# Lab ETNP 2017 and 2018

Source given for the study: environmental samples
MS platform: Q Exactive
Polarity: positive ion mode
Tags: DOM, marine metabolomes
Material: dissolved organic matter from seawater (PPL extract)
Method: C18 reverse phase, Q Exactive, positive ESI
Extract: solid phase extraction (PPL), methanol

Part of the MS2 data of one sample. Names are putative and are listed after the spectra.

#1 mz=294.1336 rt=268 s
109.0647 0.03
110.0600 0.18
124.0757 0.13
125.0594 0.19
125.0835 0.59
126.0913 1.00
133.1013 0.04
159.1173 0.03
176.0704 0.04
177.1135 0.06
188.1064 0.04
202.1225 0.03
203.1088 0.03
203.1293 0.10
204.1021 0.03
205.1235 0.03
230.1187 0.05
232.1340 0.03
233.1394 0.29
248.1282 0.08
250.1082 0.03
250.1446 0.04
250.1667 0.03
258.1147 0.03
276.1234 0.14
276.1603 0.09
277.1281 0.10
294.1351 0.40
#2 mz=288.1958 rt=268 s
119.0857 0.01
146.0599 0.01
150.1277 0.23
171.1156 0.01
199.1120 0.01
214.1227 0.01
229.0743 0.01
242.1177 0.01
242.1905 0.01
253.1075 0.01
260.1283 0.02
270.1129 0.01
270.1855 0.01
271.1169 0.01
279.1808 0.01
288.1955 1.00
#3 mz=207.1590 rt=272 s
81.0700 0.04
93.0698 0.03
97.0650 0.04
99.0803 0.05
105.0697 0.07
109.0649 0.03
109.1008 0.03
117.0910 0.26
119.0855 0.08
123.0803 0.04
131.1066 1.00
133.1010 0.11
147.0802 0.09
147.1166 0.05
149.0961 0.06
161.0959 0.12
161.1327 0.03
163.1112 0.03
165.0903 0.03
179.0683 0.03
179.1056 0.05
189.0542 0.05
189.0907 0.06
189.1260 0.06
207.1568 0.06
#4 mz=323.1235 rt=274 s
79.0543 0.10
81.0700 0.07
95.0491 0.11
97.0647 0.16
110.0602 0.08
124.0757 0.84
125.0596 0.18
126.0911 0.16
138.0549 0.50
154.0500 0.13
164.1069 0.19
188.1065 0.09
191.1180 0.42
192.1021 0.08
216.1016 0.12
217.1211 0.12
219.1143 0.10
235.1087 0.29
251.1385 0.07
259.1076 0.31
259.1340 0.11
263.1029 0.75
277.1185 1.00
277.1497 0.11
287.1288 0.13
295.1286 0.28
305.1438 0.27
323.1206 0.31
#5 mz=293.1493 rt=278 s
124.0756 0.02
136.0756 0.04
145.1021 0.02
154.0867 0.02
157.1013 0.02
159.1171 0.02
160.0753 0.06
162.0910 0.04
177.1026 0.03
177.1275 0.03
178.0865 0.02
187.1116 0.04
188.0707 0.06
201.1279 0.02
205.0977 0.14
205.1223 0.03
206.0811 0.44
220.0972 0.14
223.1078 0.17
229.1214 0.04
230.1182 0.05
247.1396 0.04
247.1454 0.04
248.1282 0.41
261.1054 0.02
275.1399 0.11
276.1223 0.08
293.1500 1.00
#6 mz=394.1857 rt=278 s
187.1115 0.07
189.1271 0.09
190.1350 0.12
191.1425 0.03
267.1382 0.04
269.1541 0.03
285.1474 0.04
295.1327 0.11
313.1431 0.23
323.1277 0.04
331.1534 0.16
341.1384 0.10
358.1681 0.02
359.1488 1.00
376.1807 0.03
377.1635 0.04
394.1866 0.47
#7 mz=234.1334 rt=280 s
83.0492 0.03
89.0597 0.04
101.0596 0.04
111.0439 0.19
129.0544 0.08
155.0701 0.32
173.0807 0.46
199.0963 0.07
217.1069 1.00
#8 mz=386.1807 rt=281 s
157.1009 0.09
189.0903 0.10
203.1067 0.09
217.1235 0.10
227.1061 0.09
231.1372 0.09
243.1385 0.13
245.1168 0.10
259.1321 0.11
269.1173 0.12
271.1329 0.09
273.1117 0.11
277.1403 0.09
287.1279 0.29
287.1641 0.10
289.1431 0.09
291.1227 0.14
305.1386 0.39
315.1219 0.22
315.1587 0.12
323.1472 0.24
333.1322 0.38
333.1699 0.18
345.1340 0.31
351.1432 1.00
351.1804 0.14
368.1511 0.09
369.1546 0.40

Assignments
1 (294.1336): Ion formula C15H20NO5+; adduct and structure open.
Peaks: m/z 110.0600 C6H8NO+; m/z 124.0757 C7H10NO+; m/z 125.0594 C7H9O2+; m/z 126.0913 C7H12NO+; m/z 188.1064 C12H14NO+; m/z 248.1282 C14H18NO3+ loss of CH2O2; m/z 276.1234 C15H18NO4+ loss of H2O; m/z 294.1351 precursor
2 (288.1958): Ion formula C18H26NO2+; adduct and structure open.
Peaks: m/z 146.0599 C9H8NO+; m/z 150.1277 C10H16N+; m/z 288.1955 precursor
3 (207.1590): C10H23O4+; most likely C10H22O4 as [M+H]+. No structure assigned. Class: Organooxygen compounds.
Peaks: m/z 81.0700 C6H9+; m/z 99.0803 C6H11O+; m/z 105.0697 C8H9+; m/z 117.0910 C6H13O2+ loss of C4H10O2; m/z 119.0855 C9H11+ loss of CH12O4; m/z 123.0803 C8H11O+ loss of C2H12O3; m/z 131.1066 C7H15O2+ loss of C3H8O2; m/z 207.1568 precursor
4 (323.1235): Ion formula C15H19N2O6+; adduct and structure open.
Peaks: m/z 79.0543 C6H7+; m/z 81.0700 C6H9+; m/z 95.0491 C6H7O+; m/z 97.0647 C6H9O+; m/z 110.0602 C6H8NO+; m/z 124.0757 C7H10NO+; m/z 125.0596 C7H9O2+; m/z 126.0911 C7H12NO+; m/z 138.0549 C7H8NO2+; m/z 154.0500 C7H8NO3+; m/z 164.1069 C10H14NO+; m/z 188.1065 C12H14NO+; m/z 191.1180 C11H15N2O+; m/z 192.1021 C11H14NO2+; m/z 216.1016 C13H14NO2+; m/z 251.1385 C13H19N2O3+ loss of C2O3; m/z 259.1076 C14H15N2O3+ loss of CH2O2 + H2O; m/z 263.1029 C13H15N2O4+ loss of C2H4O2; m/z 277.1185 C14H17N2O4+ loss of CH2O2; m/z 295.1286 C14H19N2O5+ loss of CO; m/z 323.1206 precursor
5 (293.1493): Ion formula C15H21N2O4+; adduct and structure open.
Peaks: m/z 124.0756 C7H10NO+; m/z 136.0756 C8H10NO+; m/z 145.1021 C11H13+; m/z 154.0867 C8H12NO2+; m/z 157.1013 C12H13+; m/z 159.1171 C12H15+; m/z 160.0753 C10H10NO+; m/z 162.0910 C10H12NO+; m/z 177.1026 C10H13N2O+; m/z 177.1275 C12H17O+; m/z 178.0865 C10H12NO2+; m/z 187.1116 C13H15O+; m/z 188.0707 C11H10NO2+; m/z 201.1279 C14H17O+ loss of CH4N2O3; m/z 205.0977 C11H13N2O2+ loss of C4H8O2; m/z 205.1223 C13H17O2+ loss of C2H4N2O2; m/z 206.0811 C11H12NO3+ loss of C4H9NO; m/z 220.0972 C12H14NO3+ loss of C3H7NO; m/z 223.1078 C11H15N2O3+ loss of C4H6O; m/z 230.1182 C14H16NO2+ loss of CH5NO2; m/z 248.1282 C14H18NO3+ loss of CH3NO; m/z 275.1399 C15H19N2O3+ loss of H2O; m/z 276.1223 C15H18NO4+ loss of NH3; m/z 293.1500 precursor
6 (394.1857): C20H28NO7+; most likely C20H24O7 as [M+NH4]+. No structure assigned.
Peaks: m/z 187.1115 C13H15O+; m/z 189.1271 C13H17O+; m/z 190.1350 C13H18O+•; m/z 285.1474 C18H21O3+; m/z 295.1327 C19H19O3+ loss of CH9NO4; m/z 313.1431 C19H21O4+ loss of CH7NO3; m/z 331.1534 C19H23O5+ loss of CH5NO2; m/z 341.1384 C20H21O5+ loss of 2 H2O + NH3; m/z 359.1488 C20H23O6+ loss of H2O + NH3; m/z 394.1866 precursor
7 (234.1334): Ion formula C10H20NO5+; adduct and structure open.
Peaks: m/z 111.0439 C6H7O2+; m/z 129.0544 C6H9O3+; m/z 155.0701 C8H11O3+ loss of C2H9NO2; m/z 173.0807 C8H13O4+ loss of C2H7NO; m/z 199.0963 C10H15O4+ loss of H2O + NH3; m/z 217.1069 C10H17O5+ loss of NH3
8 (386.1807): C18H28NO8+; most likely C18H24O8 as [M+NH4]+. No structure assigned.
Peaks: m/z 157.1009 C12H13+; m/z 189.0903 C12H13O2+; m/z 203.1067 C13H15O2+; m/z 227.1061 C15H15O2+; m/z 231.1372 C15H19O2+; m/z 243.1385 C16H19O2+; m/z 245.1168 C15H17O3+; m/z 259.1321 C16H19O3+; m/z 269.1173 C17H17O3+; m/z 271.1329 C17H19O3+; m/z 273.1117 C16H17O4+; m/z 287.1279 C17H19O4+ loss of CH9NO4; m/z 289.1431 C17H21O4+ loss of CH7NO4; m/z 291.1227 C16H19O5+ loss of C2H9NO3; m/z 305.1386 C17H21O5+ loss of CH7NO3; m/z 315.1219 C18H19O5+ loss of H9NO3; m/z 333.1322 C18H21O6+ loss of 2 H2O + NH3; m/z 351.1432 C18H23O7+ loss of H2O + NH3; m/z 369.1546 C18H25O8+ loss of NH3
